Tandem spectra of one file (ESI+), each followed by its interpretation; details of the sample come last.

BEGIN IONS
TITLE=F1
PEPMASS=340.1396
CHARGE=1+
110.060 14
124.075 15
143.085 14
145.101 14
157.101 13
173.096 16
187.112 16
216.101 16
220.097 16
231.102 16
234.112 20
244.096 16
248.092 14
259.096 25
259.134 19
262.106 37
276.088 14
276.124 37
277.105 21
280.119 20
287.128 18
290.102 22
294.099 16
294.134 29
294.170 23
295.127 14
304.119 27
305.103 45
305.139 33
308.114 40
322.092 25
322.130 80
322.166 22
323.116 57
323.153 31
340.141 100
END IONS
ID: Composition C16H22NO7+; not identified further. Observed at 211 s.
Annotated peaks: m/z 340.141 C16H22NO7+ (precursor); m/z 322.130 C16H20NO6+ loss of H2O; m/z 308.114 C15H18NO6+ loss of CH4O; m/z 305.103 C16H17O6+ loss of H2O + NH3; m/z 304.119 C16H18NO5+ loss of 2 H2O; m/z 294.134 C15H20NO5+ loss of CH2O2; m/z 290.102 C15H16NO5+ loss of CH6O2; m/z 280.119 C14H18NO5+ loss of C2H4O2; m/z 276.124 C15H18NO4+ loss of CH2O2 + H2O; m/z 262.106 C14H16NO4+ loss of C2H6O3; m/z 259.096 C15H15O4+ loss of CH7NO3; m/z 248.092 C13H14NO4+ loss of C3H8O3; m/z 234.112 C13H16NO3+ loss of C3H6O4; m/z 231.102 C14H15O3+ loss of C2H7NO4; m/z 220.097 C12H14NO3+ loss of C4H8O4; m/z 187.112 C13H15O+ loss of C3H7NO6; m/z 173.096 C12H13O+ loss of C4H9NO6; m/z 157.101 C12H13+ loss of C4H9NO7; m/z 145.101 C11H13+ loss of C5H9NO7; m/z 143.085 C11H11+ loss of C5H11NO7; m/z 124.075 C7H10NO+; m/z 110.060 C6H8NO+

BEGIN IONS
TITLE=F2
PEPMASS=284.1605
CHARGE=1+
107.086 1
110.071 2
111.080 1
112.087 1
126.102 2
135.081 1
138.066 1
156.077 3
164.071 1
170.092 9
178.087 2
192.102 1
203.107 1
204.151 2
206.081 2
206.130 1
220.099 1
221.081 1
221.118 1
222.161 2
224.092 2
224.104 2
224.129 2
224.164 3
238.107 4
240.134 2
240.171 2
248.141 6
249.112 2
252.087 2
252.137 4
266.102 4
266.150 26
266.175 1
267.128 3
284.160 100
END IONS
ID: Tentative composition C13H22N3O4+. Observed at 214 s.
Annotated peaks: m/z 284.160 C13H22N3O4+ (precursor); m/z 266.150 C13H20N3O3+ loss of H2O; m/z 240.171 C12H22N3O2+ loss of CO2; m/z 240.134 C11H18N3O3+ loss of C2H4O; m/z 238.107 C12H16NO4+ loss of CH6N2; m/z 224.129 C12H18NO3+ loss of CH4N2O; m/z 224.104 C10H14N3O3+ loss of C3H8O; m/z 224.092 C11H14NO4+ loss of C2H8N2; m/z 222.161 C12H20N3O+ loss of CH2O3; m/z 206.081 C11H12NO3+ loss of C2H10N2O; m/z 192.102 C11H14NO2+ loss of C2H8N2O2; m/z 178.087 C10H12NO2+ loss of C3H10N2O2; m/z 170.092 C7H12N3O2+ loss of C6H10O2; m/z 164.071 C9H10NO2+ loss of C4H12N2O2; m/z 156.077 C6H10N3O2+ loss of C7H12O2; m/z 138.066 C6H8N3O+ loss of C7H14O3; m/z 135.081 C9H11O+ loss of C4H11N3O3; m/z 126.102 C6H12N3+ loss of C7H10O4; m/z 112.087 C5H10N3+ loss of C8H12O4; m/z 111.080 C7H11O+ loss of C6H11N3O3; m/z 110.071 C5H8N3+ loss of C8H14O4; m/z 107.086 C8H11+ loss of C5H11N3O4

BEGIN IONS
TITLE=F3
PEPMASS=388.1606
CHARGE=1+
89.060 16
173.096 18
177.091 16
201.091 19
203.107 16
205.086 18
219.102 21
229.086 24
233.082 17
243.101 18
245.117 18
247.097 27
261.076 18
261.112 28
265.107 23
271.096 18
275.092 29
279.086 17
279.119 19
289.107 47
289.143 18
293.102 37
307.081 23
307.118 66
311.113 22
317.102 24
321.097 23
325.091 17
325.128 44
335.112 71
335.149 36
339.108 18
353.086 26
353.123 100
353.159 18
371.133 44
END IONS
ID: Ion C17H26NO9+, likely [M+NH4]+ of C17H22O9; structure open. Class: Prenol lipids. Observed at 217 s.
Annotated peaks: m/z 371.133 C17H23O9+ loss of NH3; m/z 353.123 C17H21O8+ loss of H2O + NH3; m/z 339.108 C16H19O8+ loss of CH7NO; m/z 335.112 C17H19O7+ loss of 2 H2O + NH3; m/z 325.128 C16H21O7+ loss of CH5NO2; m/z 325.091 C15H17O8+ loss of C2H9NO; m/z 321.097 C16H17O7+ loss of CH9NO2; m/z 317.102 C17H17O6+ loss of H9NO3; m/z 311.113 C15H19O7+ loss of C2H7NO2; m/z 307.118 C16H19O6+ loss of CH7NO3; m/z 307.081 C15H15O7+ loss of C2H11NO2; m/z 293.102 C15H17O6+ loss of C2H9NO3; m/z 289.107 C16H17O5+ loss of CH9NO4; m/z 279.086 C14H15O6+ loss of C3H11NO3; m/z 275.092 C15H15O5+ loss of C2H11NO4; m/z 271.096 C16H15O4+ loss of CH11NO5; m/z 265.107 C14H17O5+ loss of C3H9NO4; m/z 261.112 C15H17O4+ loss of C2H9NO5; m/z 261.076 C14H13O5+ loss of C3H13NO4; m/z 247.097 C14H15O4+ loss of C3H11NO5; m/z 245.117 C15H17O3+ loss of C2H9NO6; m/z 243.101 C15H15O3+ loss of C2H11NO6; m/z 229.086 C14H13O3+ loss of C3H13NO6; m/z 219.102 C13H15O3+ loss of C4H11NO6; m/z 205.086 C12H13O3+ loss of C5H13NO6; m/z 203.107 C13H15O2+ loss of C4H11NO7; m/z 201.091 C13H13O2+ loss of C4H13NO7; m/z 177.091 C11H13O2+; m/z 173.096 C12H13O+; m/z 89.060 C4H9O2+

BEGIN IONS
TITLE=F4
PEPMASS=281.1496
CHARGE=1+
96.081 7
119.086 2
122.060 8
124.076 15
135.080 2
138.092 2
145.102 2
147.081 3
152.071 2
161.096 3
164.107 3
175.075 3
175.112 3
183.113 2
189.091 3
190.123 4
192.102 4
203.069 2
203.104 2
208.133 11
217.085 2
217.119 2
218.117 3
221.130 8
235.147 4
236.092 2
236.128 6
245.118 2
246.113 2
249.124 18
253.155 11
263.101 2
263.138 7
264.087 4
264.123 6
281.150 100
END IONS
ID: Tentative composition C14H21N2O4+. Observed at 220 s.
Annotated peaks: m/z 281.150 C14H21N2O4+ (precursor); m/z 264.123 C14H18NO4+ loss of NH3; m/z 253.155 C13H21N2O3+ loss of CO; m/z 249.124 C13H17N2O3+ loss of CH4O; m/z 246.113 C14H16NO3+ loss of H2O + NH3; m/z 236.128 C13H18NO3+ loss of CH3NO; m/z 236.092 C12H14NO4+ loss of C2H7N; m/z 218.117 C13H16NO2+ loss of CH5NO2; m/z 217.085 C13H13O3+ loss of CH8N2O; m/z 208.133 C12H18NO2+ loss of C2H3NO2; m/z 192.102 C11H14NO2+ loss of C3H7NO2; m/z 190.123 C12H16NO+ loss of C2H5NO3; m/z 189.091 C12H13O2+ loss of C2H8N2O2; m/z 183.113 C9H15N2O2+ loss of C5H6O2; m/z 175.112 C12H15O+ loss of C2H6N2O3; m/z 175.075 C11H11O2+ loss of C3H10N2O2; m/z 164.107 C10H14NO+ loss of C4H7NO3; m/z 161.096 C11H13O+ loss of C3H8N2O3; m/z 152.071 C8H10NO2+ loss of C6H11NO2; m/z 147.081 C10H11O+ loss of C4H10N2O3; m/z 145.102 C11H13+ loss of C3H8N2O4; m/z 138.092 C8H12NO+ loss of C6H9NO3; m/z 135.080 C9H11O+ loss of C5H10N2O3; m/z 124.076 C7H10NO+ loss of C7H11NO3; m/z 122.060 C7H8NO+ loss of C7H13NO3; m/z 119.086 C9H11+ loss of C5H10N2O4; m/z 96.081 C6H10N+ loss of C8H11NO4

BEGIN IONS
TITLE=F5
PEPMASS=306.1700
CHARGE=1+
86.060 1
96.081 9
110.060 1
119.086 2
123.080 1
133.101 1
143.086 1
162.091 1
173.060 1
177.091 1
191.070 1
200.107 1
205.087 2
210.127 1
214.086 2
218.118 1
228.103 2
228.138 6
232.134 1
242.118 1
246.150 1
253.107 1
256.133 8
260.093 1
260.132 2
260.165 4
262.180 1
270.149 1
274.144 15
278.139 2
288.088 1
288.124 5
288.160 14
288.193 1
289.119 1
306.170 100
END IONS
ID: Ion C17H24NO4+, likely [M+H]+ of C17H23NO4; structure open. Observed at 223 s.
Annotated peaks: m/z 306.170 C17H24NO4+ (precursor); m/z 288.160 C17H22NO3+ loss of H2O; m/z 278.139 C15H20NO4+ loss of C2H4; m/z 274.144 C16H20NO3+ loss of CH4O; m/z 270.149 C17H20NO2+ loss of 2 H2O; m/z 262.180 C16H24NO2+ loss of CO2; m/z 260.165 C16H22NO2+ loss of CH2O2; m/z 256.133 C16H18NO2+ loss of CH6O2; m/z 246.150 C15H20NO2+ loss of C2H4O2; m/z 242.118 C15H16NO2+ loss of C2H8O2; m/z 232.134 C14H18NO2+ loss of C3H6O2; m/z 228.138 C15H18NO+ loss of C2H6O3; m/z 228.103 C14H14NO2+ loss of C3H10O2; m/z 218.118 C13H16NO2+ loss of C4H8O2; m/z 210.127 C15H16N+ loss of C2H8O4; m/z 205.087 C12H13O3+ loss of C5H11NO; m/z 200.107 C13H14NO+ loss of C4H10O3; m/z 191.070 C11H11O3+ loss of C6H13NO; m/z 177.091 C11H13O2+ loss of C6H11NO2; m/z 173.060 C11H9O2+ loss of C6H15NO2; m/z 162.091 C10H12NO+ loss of C7H12O3; m/z 143.086 C11H11+ loss of C6H13NO4; m/z 133.101 C10H13+ loss of C7H11NO4; m/z 123.080 C8H11O+ loss of C9H13NO3; m/z 119.086 C9H11+ loss of C8H13NO4; m/z 110.060 C6H8NO+ loss of C11H16O3; m/z 96.081 C6H10N+; m/z 86.060 C4H8NO+

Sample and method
Source given for the study: environmental samples
MS platform: Q Exactive
Sample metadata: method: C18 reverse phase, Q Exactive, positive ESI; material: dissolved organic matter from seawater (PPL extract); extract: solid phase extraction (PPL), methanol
Data set: Lab ETNP 2017 and 2018
